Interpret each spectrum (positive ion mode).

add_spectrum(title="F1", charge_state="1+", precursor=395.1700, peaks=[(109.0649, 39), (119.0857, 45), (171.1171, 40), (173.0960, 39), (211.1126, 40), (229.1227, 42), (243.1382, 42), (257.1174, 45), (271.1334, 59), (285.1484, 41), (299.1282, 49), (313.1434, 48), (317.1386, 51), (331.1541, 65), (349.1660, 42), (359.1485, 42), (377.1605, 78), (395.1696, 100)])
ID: Likely formula C20H26O8 ([M+H]+, ion C20H27O8+). Observed at 6.3 min.
Annotated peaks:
  m/z 109.0649 C7H9O+
  m/z 119.0857 C9H11+
  m/z 171.1171 C13H15+
  m/z 173.0960 C12H13O+
  m/z 211.1126 C15H15O+ (C5H12O7 lost)
  m/z 229.1227 C15H17O2+ (C5H10O6 lost)
  m/z 243.1382 C16H19O2+ (C4H8O6 lost)
  m/z 257.1174 C16H17O3+ (C4H10O5 lost)
  m/z 271.1334 C17H19O3+ (C3H8O5 lost)
  m/z 285.1484 C18H21O3+ (C2H6O5 lost)
  m/z 299.1282 C18H19O4+ (C2H8O4 lost)
  m/z 313.1434 C19H21O4+ (CH6O4 lost)
  m/z 317.1386 C18H21O5+ (C2H6O3 lost)
  m/z 331.1541 C19H23O5+ (CH2O2 + H2O lost)
  m/z 349.1660 C19H25O6+ (CH2O2 lost)
  m/z 359.1485 C20H23O6+ (2 H2O lost)
  m/z 377.1605 C20H25O7+ (H2O lost)
  m/z 395.1696 C20H27O8+ precursor

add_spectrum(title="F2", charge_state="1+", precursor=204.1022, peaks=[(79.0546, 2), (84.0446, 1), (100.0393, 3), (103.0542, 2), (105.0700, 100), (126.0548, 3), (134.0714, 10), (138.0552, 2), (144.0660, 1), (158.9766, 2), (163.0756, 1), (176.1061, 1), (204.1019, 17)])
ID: Ion formula C12H14NO2+; adduct and structure open. Possibly formed in the source. Observed at 6.2 min.
Annotated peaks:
  m/z 105.0700 C8H9+ (C4H5NO2 lost)
  m/z 204.1019 C12H14NO2+ precursor

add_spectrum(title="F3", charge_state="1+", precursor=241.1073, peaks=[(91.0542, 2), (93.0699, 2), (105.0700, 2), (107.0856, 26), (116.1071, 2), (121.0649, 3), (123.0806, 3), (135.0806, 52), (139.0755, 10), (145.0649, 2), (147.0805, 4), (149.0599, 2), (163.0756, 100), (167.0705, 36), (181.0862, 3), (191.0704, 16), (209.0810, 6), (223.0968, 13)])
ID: Ion formula C12H17O5+; adduct and structure open. Observed at 6.2 min.
Annotated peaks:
  m/z 107.0856 C8H11+ (C4H6O5 lost)
  m/z 135.0806 C9H11O+ (C3H6O4 lost)
  m/z 139.0755 C8H11O2+ (C4H6O3 lost)
  m/z 147.0805 C10H11O+ (C2H6O4 lost)
  m/z 163.0756 C10H11O2+ (C2H6O3 lost)
  m/z 167.0705 C9H11O3+ (C3H6O2 lost)
  m/z 191.0704 C11H11O3+ (CH6O2 lost)
  m/z 209.0810 C11H13O4+ (CH4O lost)
  m/z 223.0968 C12H15O4+ (H2O lost)

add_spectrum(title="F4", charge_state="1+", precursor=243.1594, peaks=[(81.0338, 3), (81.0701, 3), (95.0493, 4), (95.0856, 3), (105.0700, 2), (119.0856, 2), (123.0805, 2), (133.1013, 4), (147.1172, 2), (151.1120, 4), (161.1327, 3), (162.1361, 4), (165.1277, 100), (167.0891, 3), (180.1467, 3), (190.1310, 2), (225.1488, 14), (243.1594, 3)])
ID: Likely formula C13H22O4 ([M+H]+, ion C13H23O4+). Observed at 6.4 min.
Annotated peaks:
  m/z 133.1013 C10H13+ (C3H10O4 lost)
  m/z 165.1277 C11H17O+ (C2H6O3 lost)
  m/z 225.1488 C13H21O3+ (H2O lost)
  m/z 243.1594 C13H23O4+ precursor

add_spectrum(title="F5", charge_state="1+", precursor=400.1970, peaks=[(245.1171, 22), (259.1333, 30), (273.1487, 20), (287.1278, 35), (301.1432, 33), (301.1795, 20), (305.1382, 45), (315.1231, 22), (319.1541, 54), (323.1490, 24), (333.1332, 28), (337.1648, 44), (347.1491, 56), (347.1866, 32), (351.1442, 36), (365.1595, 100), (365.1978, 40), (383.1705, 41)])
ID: Likely formula C19H26O8 ([M+NH4]+, ion C19H30NO8+). Observed at 6.2 min.
Annotated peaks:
  m/z 259.1333 C16H19O3+ (C3H11NO5 lost)
  m/z 273.1487 C17H21O3+ (C2H9NO5 lost)
  m/z 287.1278 C17H19O4+ (C2H11NO4 lost)
  m/z 301.1432 C18H21O4+ (CH9NO4 lost)
  m/z 305.1382 C17H21O5+ (C2H9NO3 lost)
  m/z 315.1231 C18H19O5+ (CH11NO3 lost)
  m/z 319.1541 C18H23O5+ (CH7NO3 lost)
  m/z 323.1490 C17H23O6+ (C2H7NO2 lost)
  m/z 333.1332 C18H21O6+ (CH9NO2 lost)
  m/z 337.1648 C18H25O6+ (CH5NO2 lost)
  m/z 347.1491 C19H23O6+ (2 H2O + NH3 lost)
  m/z 351.1442 C18H23O7+ (CH7NO lost)
  m/z 365.1595 C19H25O7+ (H2O + NH3 lost)
  m/z 383.1705 C19H27O8+ (NH3 lost)

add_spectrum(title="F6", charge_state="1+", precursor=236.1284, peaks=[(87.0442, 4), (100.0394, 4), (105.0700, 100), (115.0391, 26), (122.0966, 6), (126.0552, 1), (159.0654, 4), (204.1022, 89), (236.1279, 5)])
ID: Likely formula C13H17NO3 ([M+H]+, ion C13H18NO3+). Likely class: Fatty Acyls. Observed at 6.2 min.
Annotated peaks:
  m/z 87.0442 C4H7O2+ (C9H11NO lost)
  m/z 105.0700 C8H9+ (C5H9NO3 lost)
  m/z 115.0391 C5H7O3+ (C8H11N lost)
  m/z 122.0966 C8H12N+ (C5H6O3 lost)
  m/z 204.1022 C12H14NO2+ (CH4O lost)
  m/z 236.1279 C13H18NO3+ precursor
Structure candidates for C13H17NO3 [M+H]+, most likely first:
  methyl 4-oxo-4-(2-phenylethylamino)butanoate, COC(=O)CCC(=O)NCCc1ccccc1 (in silico) 14%
  5-oxo-5-(2-phenylethylamino)pentanoic acid, O=C(O)CCCC(=O)NCCc1ccccc1 5%
  not listed 81%

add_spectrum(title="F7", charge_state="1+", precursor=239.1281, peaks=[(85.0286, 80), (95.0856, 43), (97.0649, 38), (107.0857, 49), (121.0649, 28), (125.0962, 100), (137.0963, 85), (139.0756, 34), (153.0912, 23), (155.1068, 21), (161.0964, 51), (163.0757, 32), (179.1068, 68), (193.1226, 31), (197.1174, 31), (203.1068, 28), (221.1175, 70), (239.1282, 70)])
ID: Likely formula C13H18O4 ([M+H]+, ion C13H19O4+). Observed at 6.3 min.
Annotated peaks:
  m/z 85.0286 C4H5O2+ (C9H14O2 lost)
  m/z 95.0856 C7H11+ (C6H8O4 lost)
  m/z 97.0649 C6H9O+ (C7H10O3 lost)
  m/z 107.0857 C8H11+ (C5H8O4 lost)
  m/z 121.0649 C8H9O+ (C5H10O3 lost)
  m/z 125.0962 C8H13O+ (C5H6O3 lost)
  m/z 137.0963 C9H13O+ (C4H6O3 lost)
  m/z 139.0756 C8H11O2+ (C5H8O2 lost)
  m/z 153.0912 C9H13O2+ (C4H6O2 lost)
  m/z 155.1068 C9H15O2+ (C4H4O2 lost)
  m/z 161.0964 C11H13O+ (C2H6O3 lost)
  m/z 163.0757 C10H11O2+ (C3H8O2 lost)
  m/z 179.1068 C11H15O2+ (C2H4O2 lost)
  m/z 193.1226 C12H17O2+ (CH2O2 lost)
  m/z 197.1174 C11H17O3+ (C2H2O lost)
  m/z 203.1068 C13H15O2+ (2 H2O lost)
  m/z 221.1175 C13H17O3+ (H2O lost)
  m/z 239.1282 C13H19O4+ precursor

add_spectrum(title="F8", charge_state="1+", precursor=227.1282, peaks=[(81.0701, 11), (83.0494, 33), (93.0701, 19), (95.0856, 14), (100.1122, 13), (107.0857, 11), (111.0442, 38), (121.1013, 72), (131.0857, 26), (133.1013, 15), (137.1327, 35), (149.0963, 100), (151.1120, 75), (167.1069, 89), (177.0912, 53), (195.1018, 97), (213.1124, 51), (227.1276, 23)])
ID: Likely formula C12H18O4 ([M+H]+, ion C12H19O4+). Observed at 6.4 min.
Annotated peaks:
  m/z 81.0701 C6H9+ (C6H10O4 lost)
  m/z 83.0494 C5H7O+ (C7H12O3 lost)
  m/z 93.0701 C7H9+ (C5H10O4 lost)
  m/z 95.0856 C7H11+ (C5H8O4 lost)
  m/z 107.0857 C8H11+ (C4H8O4 lost)
  m/z 111.0442 C6H7O2+ (C6H12O2 lost)
  m/z 121.1013 C9H13+ (C3H6O4 lost)
  m/z 131.0857 C10H11+ (C2H8O4 lost)
  m/z 133.1013 C10H13+ (C2H6O4 lost)
  m/z 137.1327 C10H17+ (C2H2O4 lost)
  m/z 149.0963 C10H13O+ (C2H6O3 lost)
  m/z 151.1120 C10H15O+ (C2H4O3 lost)
  m/z 167.1069 C10H15O2+ (C2H4O2 lost)
  m/z 177.0912 C11H13O2+ (CH6O2 lost)
  m/z 195.1018 C11H15O3+ (CH4O lost)
  m/z 213.1124 C11H17O4+ (CH2 lost)
  m/z 227.1276 C12H19O4+ precursor

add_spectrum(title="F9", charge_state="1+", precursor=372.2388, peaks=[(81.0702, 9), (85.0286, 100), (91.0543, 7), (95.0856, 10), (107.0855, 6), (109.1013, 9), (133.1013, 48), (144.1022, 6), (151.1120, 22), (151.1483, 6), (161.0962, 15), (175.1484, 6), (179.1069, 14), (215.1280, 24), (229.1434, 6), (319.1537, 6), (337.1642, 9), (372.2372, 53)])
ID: Fragments are those of a acylcarnitine. Mass fits CAR 12:2;O2, C19H33NO6, as [M+H]+. Observed at 6.3 min.
Annotated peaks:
  m/z 81.0702 C6H9+
  m/z 85.0286 C4H5O2+
  m/z 91.0543 C7H7+
  m/z 95.0856 C7H11+
  m/z 107.0855 C8H11+
  m/z 109.1013 C8H13+
  m/z 133.1013 C10H13+
  m/z 144.1022 C7H14NO2+
  m/z 151.1120 C10H15O+
  m/z 151.1483 C11H19+
  m/z 161.0962 C11H13O+
  m/z 175.1484 C13H19+ (C6H15NO6 lost)
  m/z 179.1069 C11H15O2+ (C8H19NO4 lost)
  m/z 215.1280 C11H19O4+ (C8H15NO2 lost)
  m/z 229.1434 C12H21O4+ (C7H13NO2 lost)
  m/z 372.2372 C19H34NO6+ precursor

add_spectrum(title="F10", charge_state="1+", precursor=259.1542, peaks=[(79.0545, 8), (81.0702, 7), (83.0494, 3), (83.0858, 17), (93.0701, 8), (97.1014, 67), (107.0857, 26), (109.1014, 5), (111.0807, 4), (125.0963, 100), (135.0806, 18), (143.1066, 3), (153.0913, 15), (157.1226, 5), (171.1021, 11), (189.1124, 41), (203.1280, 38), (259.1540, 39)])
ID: Ion formula C13H23O5+; adduct and structure open. Observed at 6.4 min.
Annotated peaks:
  m/z 79.0545 C6H7+ (C7H16O5 lost)
  m/z 81.0702 C6H9+ (C7H14O5 lost)
  m/z 83.0858 C6H11+ (C7H12O5 lost)
  m/z 93.0701 C7H9+ (C6H14O5 lost)
  m/z 97.1014 C7H13+ (C6H10O5 lost)
  m/z 107.0857 C8H11+ (C5H12O5 lost)
  m/z 109.1014 C8H13+ (C5H10O5 lost)
  m/z 125.0963 C8H13O+ (C5H10O4 lost)
  m/z 135.0806 C9H11O+ (C4H12O4 lost)
  m/z 153.0913 C9H13O2+ (C4H10O3 lost)
  m/z 157.1226 C9H17O2+ (C4H6O3 lost)
  m/z 171.1021 C9H15O3+ (C4H8O2 lost)
  m/z 189.1124 C9H17O4+ (C4H6O lost)
  m/z 203.1280 C10H19O4+ (C3H4O lost)
  m/z 259.1540 C13H23O5+ precursor

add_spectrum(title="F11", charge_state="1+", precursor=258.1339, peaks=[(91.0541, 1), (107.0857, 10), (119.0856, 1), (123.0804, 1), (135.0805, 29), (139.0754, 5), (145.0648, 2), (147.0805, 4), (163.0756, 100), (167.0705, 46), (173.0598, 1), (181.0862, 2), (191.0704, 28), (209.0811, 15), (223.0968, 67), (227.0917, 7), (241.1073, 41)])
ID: Ion formula C12H20NO5+; adduct and structure open. Observed at 6.2 min.
Annotated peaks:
  m/z 107.0857 C8H11+ (C4H9NO5 lost)
  m/z 135.0805 C9H11O+ (C3H9NO4 lost)
  m/z 139.0754 C8H11O2+ (C4H9NO3 lost)
  m/z 163.0756 C10H11O2+ (C2H9NO3 lost)
  m/z 167.0705 C9H11O3+ (C3H9NO2 lost)
  m/z 191.0704 C11H11O3+ (CH9NO2 lost)
  m/z 209.0811 C11H13O4+ (CH7NO lost)
  m/z 223.0968 C12H15O4+ (H2O + NH3 lost)
  m/z 227.0917 C11H15O5+ (CH5N lost)
  m/z 241.1073 C12H17O5+ (NH3 lost)

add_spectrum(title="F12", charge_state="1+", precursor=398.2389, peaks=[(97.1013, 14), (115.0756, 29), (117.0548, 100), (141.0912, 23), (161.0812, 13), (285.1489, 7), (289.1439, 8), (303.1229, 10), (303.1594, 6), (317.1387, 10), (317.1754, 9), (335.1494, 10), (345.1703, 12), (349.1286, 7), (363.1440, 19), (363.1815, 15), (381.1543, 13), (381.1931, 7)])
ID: Likely formula C17H32O9 ([M+NH4]+, ion C17H36NO9+). Likely class: Carboxylic acids and derivatives. Observed at 6.4 min.
Annotated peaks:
  m/z 97.1013 C7H13+
  m/z 115.0756 C6H11O2+
  m/z 117.0548 C5H9O3+
  m/z 141.0912 C8H13O2+
  m/z 161.0812 C7H13O4+

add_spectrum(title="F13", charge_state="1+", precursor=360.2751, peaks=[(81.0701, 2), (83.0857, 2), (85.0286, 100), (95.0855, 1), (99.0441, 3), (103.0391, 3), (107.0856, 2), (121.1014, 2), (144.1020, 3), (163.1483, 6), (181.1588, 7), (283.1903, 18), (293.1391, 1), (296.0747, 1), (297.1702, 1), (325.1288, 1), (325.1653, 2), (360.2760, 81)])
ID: [M+H]+ of CAR 12:0;O, C19H37NO5 (rule-based lipid annotation). Observed at 6.3 min.
Annotated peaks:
  m/z 85.0286 C4H5O2+
  m/z 163.1483 C12H19+ (C7H19NO5 lost)
  m/z 181.1588 C12H21O+ (C7H17NO4 lost)
  m/z 283.1903 C16H27O4+ (C3H11NO lost)
  m/z 360.2760 C19H38NO5+ precursor

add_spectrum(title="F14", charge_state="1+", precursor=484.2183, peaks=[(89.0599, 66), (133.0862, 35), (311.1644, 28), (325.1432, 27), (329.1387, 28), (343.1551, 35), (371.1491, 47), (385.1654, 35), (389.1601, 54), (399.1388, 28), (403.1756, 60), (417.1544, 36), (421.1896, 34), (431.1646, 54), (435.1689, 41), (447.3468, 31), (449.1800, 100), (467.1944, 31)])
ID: Ion formula C23H34NO10+; adduct and structure open. Observed at 6.2 min.
Annotated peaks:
  m/z 89.0599 C4H9O2+
  m/z 133.0862 C6H13O3+
  m/z 311.1644 C20H23O3+ (C3H11NO7 lost)
  m/z 325.1432 C20H21O4+ (C3H13NO6 lost)
  m/z 343.1551 C20H23O5+ (C3H11NO5 lost)
  m/z 371.1491 C21H23O6+ (C2H11NO4 lost)
  m/z 385.1654 C22H25O6+ (CH9NO4 lost)
  m/z 389.1601 C21H25O7+ (C2H9NO3 lost)
  m/z 403.1756 C22H27O7+ (CH7NO3 lost)
  m/z 417.1544 C22H25O8+ (CH9NO2 lost)
  m/z 449.1800 C23H29O9+ (H2O + NH3 lost)

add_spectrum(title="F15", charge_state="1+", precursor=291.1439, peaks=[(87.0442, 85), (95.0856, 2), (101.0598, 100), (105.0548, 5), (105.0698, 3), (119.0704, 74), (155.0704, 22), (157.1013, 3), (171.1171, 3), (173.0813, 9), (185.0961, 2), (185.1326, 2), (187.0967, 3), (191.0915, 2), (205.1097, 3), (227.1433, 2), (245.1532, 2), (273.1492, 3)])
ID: Likely formula C13H22O7 ([M+H]+, ion C13H23O7+). Observed at 6.2 min.
Annotated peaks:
  m/z 87.0442 C4H7O2+
  m/z 101.0598 C5H9O2+ (C8H14O5 lost)
  m/z 105.0548 C4H9O3+ (C9H14O4 lost)
  m/z 119.0704 C5H11O3+ (C8H12O4 lost)
  m/z 155.0704 C8H11O3+ (C5H12O4 lost)
  m/z 173.0813 C8H13O4+ (C5H10O3 lost)

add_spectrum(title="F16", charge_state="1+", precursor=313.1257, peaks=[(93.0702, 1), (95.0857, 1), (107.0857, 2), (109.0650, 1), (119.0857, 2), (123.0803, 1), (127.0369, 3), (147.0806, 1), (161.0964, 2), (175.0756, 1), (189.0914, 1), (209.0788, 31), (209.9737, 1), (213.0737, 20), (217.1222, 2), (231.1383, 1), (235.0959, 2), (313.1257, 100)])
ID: Likely formula C13H22O7 ([M+Na]+, ion C13H22NaO7+). Observed at 6.2 min.
Annotated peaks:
  m/z 93.0702 C7H9+
  m/z 95.0857 C7H11+
  m/z 107.0857 C8H11+
  m/z 109.0650 C7H9O+
  m/z 119.0857 C9H11+ (C4H11NaO7 lost)
  m/z 123.0803 C8H11O+ (C5H11NaO6 lost)
  m/z 127.0369 C4H8NaO3+ (C9H14O4 lost)
  m/z 147.0806 C10H11O+ (C3H11NaO6 lost)
  m/z 161.0964 C11H13O+ (C2H9NaO6 lost)
  m/z 175.0756 C11H11O2+ (C2H11NaO5 lost)
  m/z 189.0914 C12H13O2+ (CH9NaO5 lost)
  m/z 209.0788 C9H14NaO4+ (C4H8O3 lost)
  m/z 213.0737 C8H14NaO5+ (C5H8O2 lost)
  m/z 235.0959 C13H15O4+ (H7NaO3 lost)
  m/z 313.1257 C13H22NaO7+ precursor
Structure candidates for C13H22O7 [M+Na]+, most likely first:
  COC(=O)CC(C)OC(=O)CC(C)OC(=O)CC(C)O 11%
  not listed 89%

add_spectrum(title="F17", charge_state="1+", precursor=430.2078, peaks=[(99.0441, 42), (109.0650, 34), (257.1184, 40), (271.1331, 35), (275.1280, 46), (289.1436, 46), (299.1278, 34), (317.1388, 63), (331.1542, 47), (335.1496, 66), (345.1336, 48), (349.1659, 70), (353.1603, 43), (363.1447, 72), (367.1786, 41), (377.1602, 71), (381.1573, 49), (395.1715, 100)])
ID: Likely formula C20H28O9 ([M+NH4]+, ion C20H32NO9+). Observed at 6.2 min.
Annotated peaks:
  m/z 99.0441 C5H7O2+
  m/z 109.0650 C7H9O+
  m/z 271.1331 C17H19O3+ (C3H13NO6 lost)
  m/z 289.1436 C17H21O4+ (C3H11NO5 lost)
  m/z 299.1278 C18H19O4+ (C2H13NO5 lost)
  m/z 317.1388 C18H21O5+ (C2H11NO4 lost)
  m/z 331.1542 C19H23O5+ (CH9NO4 lost)
  m/z 335.1496 C18H23O6+ (C2H9NO3 lost)
  m/z 345.1336 C19H21O6+ (CH11NO3 lost)
  m/z 349.1659 C19H25O6+ (CH7NO3 lost)
  m/z 353.1603 C18H25O7+ (C2H7NO2 lost)
  m/z 363.1447 C19H23O7+ (CH9NO2 lost)
  m/z 377.1602 C20H25O7+ (2 H2O + NH3 lost)
  m/z 395.1715 C20H27O8+ (H2O + NH3 lost)

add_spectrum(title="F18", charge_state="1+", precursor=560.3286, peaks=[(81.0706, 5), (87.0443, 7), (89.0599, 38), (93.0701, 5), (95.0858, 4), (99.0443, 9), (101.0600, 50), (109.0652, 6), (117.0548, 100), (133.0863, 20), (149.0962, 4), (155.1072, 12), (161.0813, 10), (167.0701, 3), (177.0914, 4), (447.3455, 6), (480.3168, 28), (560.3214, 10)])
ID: Ion formula C24H50NO13+; adduct and structure open. Likely class: Carboxylic acids and derivatives. Observed at 6.4 min.
Annotated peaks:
  m/z 81.0706 C6H9+
  m/z 87.0443 C4H7O2+
  m/z 89.0599 C4H9O2+
  m/z 93.0701 C7H9+
  m/z 99.0443 C5H7O2+
  m/z 101.0600 C5H9O2+
  m/z 109.0652 C7H9O+
  m/z 117.0548 C5H9O3+
  m/z 133.0863 C6H13O3+
  m/z 155.1072 C9H15O2+
  m/z 161.0813 C7H13O4+
  m/z 480.3168 C23H46NO9+ (CH4O4 lost)

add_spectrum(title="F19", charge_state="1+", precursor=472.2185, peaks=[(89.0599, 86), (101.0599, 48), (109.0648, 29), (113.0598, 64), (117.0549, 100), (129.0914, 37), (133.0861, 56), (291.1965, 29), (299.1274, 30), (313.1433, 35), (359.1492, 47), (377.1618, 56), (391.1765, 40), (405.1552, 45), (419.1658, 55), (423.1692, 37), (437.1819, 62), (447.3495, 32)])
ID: Likely formula C22H30O10 ([M+NH4]+, ion C22H34NO10+). Observed at 6.4 min.
Annotated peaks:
  m/z 89.0599 C4H9O2+
  m/z 101.0599 C5H9O2+
  m/z 109.0648 C7H9O+
  m/z 113.0598 C6H9O2+
  m/z 117.0549 C5H9O3+
  m/z 129.0914 C7H13O2+
  m/z 133.0861 C6H13O3+
  m/z 291.1965 C18H27O3+ (C4H7NO7 lost)
  m/z 313.1433 C19H21O4+ (C3H13NO6 lost)
  m/z 359.1492 C20H23O6+ (C2H11NO4 lost)
  m/z 391.1765 C21H27O7+ (CH7NO3 lost)
  m/z 405.1552 C21H25O8+ (CH9NO2 lost)
  m/z 437.1819 C22H29O9+ (H2O + NH3 lost)

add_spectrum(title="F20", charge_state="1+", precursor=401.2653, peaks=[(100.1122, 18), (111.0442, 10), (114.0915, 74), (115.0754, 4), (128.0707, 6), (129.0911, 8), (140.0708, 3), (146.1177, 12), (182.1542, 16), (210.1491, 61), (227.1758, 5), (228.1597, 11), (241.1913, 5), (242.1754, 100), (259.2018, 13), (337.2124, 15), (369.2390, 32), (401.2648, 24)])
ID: Likely formula C20H36N2O6 ([M+H]+, ion C20H37N2O6+). Likely class: Fatty Acyls. Observed at 6.3 min.
Annotated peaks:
  m/z 100.1122 C6H14N+
  m/z 111.0442 C6H7O2+
  m/z 114.0915 C6H12NO+
  m/z 128.0707 C6H10NO2+
  m/z 129.0911 C7H13O2+
  m/z 146.1177 C7H16NO2+
  m/z 182.1542 C11H20NO+
  m/z 210.1491 C12H20NO2+ (C8H17NO4 lost)
  m/z 227.1758 C12H23N2O2+ (C8H14O4 lost)
  m/z 228.1597 C12H22NO3+ (C8H15NO3 lost)
  m/z 241.1913 C13H25N2O2+ (C7H12O4 lost)
  m/z 242.1754 C13H24NO3+ (C7H13NO3 lost)
  m/z 259.2018 C13H27N2O3+ (C7H10O3 lost)
  m/z 337.2124 C18H29N2O4+ (C2H8O2 lost)
  m/z 369.2390 C19H33N2O5+ (CH4O lost)
  m/z 401.2648 C20H37N2O6+ precursor
Structure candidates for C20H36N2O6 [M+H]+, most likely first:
  COC(=O)CCCCC(=O)NCCCCCCNC(=O)CCCCC(=O)OC 24%
  O=C(O)CCCCCC(=O)NCCCCCCNC(=O)CCCCCC(=O)O 3%
  not listed 73%

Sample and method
Source given for the study: environmental samples
Instrument: Q Exactive
Material: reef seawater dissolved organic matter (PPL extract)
Setting: coral reef, Moorea
Extract: solid-phase extraction (PPL)
Dataset: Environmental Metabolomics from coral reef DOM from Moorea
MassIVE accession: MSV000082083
